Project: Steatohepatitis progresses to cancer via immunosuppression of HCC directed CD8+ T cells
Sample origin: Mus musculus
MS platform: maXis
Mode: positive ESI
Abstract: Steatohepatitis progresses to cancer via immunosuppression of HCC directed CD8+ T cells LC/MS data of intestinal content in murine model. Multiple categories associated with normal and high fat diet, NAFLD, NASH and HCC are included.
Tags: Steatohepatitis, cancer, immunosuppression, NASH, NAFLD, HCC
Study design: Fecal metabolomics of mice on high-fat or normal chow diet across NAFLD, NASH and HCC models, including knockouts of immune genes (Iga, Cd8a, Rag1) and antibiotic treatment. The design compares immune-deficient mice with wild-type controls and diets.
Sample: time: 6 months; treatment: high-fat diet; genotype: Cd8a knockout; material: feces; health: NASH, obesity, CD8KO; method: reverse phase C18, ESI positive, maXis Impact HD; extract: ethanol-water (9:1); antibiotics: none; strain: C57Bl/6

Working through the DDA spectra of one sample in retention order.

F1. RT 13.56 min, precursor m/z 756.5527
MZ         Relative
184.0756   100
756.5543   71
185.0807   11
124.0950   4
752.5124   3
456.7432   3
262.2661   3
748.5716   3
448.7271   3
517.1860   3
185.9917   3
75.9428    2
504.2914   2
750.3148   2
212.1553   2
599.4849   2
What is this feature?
Lipid: PC 34:3 (C42H78NO8P, [M+H]+). Only the total of carbons and double bonds is known.
Peak assignments: 184.0756: C12H10NO+ | 756.5543: C42H79NO8P+ precursor

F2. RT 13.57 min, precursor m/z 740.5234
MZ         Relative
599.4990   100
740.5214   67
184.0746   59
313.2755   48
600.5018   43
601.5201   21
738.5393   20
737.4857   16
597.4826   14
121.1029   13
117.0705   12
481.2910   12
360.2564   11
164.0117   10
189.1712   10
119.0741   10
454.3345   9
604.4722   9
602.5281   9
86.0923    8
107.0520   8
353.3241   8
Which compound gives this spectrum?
The ion is C41H75NO8P+. Class: Glycerophospholipids. (p = 0.98).
Peak assignments: 117.0705: C9H9+ | 164.0117: C4H7NO4P+ | 184.0746: C5H15NO4P+ | 313.2755: C19H37O3+ | 360.2564: C22H34NO3+ | 481.2910: C23H46O8P+ | 601.5201: C39H69O4+ | 740.5214: C41H75NO8P+ precursor

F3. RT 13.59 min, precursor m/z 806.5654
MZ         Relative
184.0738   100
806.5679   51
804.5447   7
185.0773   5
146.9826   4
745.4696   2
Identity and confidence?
Likely formula C46H80NO8P ([M+H]+, ion C46H81NO8P+). Class: Glycerophospholipids. (p = 0.92).
Peak assignments: 184.0738: C5H15NO4P+ | 806.5679: C46H81NO8P+ precursor

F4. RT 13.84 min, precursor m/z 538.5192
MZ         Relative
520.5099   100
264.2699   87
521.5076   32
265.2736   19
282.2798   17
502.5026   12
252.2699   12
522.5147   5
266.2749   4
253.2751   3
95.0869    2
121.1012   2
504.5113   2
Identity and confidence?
Head-group and chain ions give ceramide: Cer 18:1;O2/16:0, C34H67NO3, [M+H]+.
Peak assignments: 252.2699: C17H34N+ | 264.2699: C18H34N+ | 282.2798: C18H36NO+ | 502.5026: C34H64NO+ (2 H2O lost) | 520.5099: C34H66NO2+ (H2O lost)
